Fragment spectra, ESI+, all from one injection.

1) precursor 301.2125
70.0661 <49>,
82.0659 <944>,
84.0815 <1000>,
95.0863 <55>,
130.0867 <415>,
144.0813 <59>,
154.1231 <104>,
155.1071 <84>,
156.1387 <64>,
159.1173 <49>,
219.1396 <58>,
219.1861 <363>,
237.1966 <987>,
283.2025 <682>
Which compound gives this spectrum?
C15H29N2O4+; most likely C15H28N2O4 as [M+H]+. No structure assigned. (p = 0.84). Retention time: 631 s.
Fragment ions: m/z 70.0661 C4H8N+; m/z 82.0659 C5H8N+; m/z 84.0815 C5H10N+; m/z 95.0863 C7H11+; m/z 130.0867 C6H12NO2+; m/z 144.0813 C10H10N+; m/z 154.1231 C9H16NO+; m/z 155.1071 C9H15O2+; m/z 156.1387 C9H18NO+; m/z 159.1173 C12H15+; m/z 219.1396 C14H19O2+; m/z 219.1861 C14H23N2+; m/z 237.1966 C14H25N2O+; m/z 283.2025 C15H27N2O3+

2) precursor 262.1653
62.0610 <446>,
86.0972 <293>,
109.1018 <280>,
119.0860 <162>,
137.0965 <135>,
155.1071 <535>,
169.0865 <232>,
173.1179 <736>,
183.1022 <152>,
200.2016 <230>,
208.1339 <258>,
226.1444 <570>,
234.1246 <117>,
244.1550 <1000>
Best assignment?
C12H24NO5+; most likely C12H23NO5 as [M+H]+. No structure assigned. (p = 0.94). Retention time: 631 s.
Fragment ions: m/z 62.0610 C2H8NO+; m/z 86.0972 C5H12N+; m/z 109.1018 C8H13+; m/z 119.0860 C9H11+; m/z 137.0965 C9H13O+; m/z 155.1071 C9H15O2+; m/z 169.0865 C9H13O3+; m/z 173.1179 C9H17O3+; m/z 183.1022 C10H15O3+; m/z 208.1339 C12H18NO2+; m/z 226.1444 C12H20NO3+; m/z 244.1550 C12H22NO4+

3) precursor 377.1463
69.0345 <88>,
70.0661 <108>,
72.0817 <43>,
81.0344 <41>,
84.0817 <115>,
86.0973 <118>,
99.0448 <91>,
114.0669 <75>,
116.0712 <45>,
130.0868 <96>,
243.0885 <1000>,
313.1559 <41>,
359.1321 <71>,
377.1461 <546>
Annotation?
Level 3: C17H20N4O6 | [M+H]+ | Riboflavin or isomer | Cc1cc2nc3c(=O)[nH]c(=O)nc-3n(CC(O)C(O)C(O)CO)c2cc1C. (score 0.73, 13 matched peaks). Retention time: 632 s.
Fragment ions: m/z 69.0345 C4H5O+; m/z 81.0344 C5H5O+; m/z 99.0448 C5H7O2+; m/z 377.1461 C17H21N4O6+ (precursor)

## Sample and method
Sample origin: Mus musculus
Mass spectrometer: Q-Exactive
Preparation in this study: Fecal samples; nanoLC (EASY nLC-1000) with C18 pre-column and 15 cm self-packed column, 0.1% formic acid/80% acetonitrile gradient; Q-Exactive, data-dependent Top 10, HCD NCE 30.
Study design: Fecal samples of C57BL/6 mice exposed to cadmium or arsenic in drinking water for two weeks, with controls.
Run details: material: feces; method: nanoLC Q-Exactive positive DDA; time: 2 weeks exposure; medium: drinking water; strain: C57BL/6
Dataset: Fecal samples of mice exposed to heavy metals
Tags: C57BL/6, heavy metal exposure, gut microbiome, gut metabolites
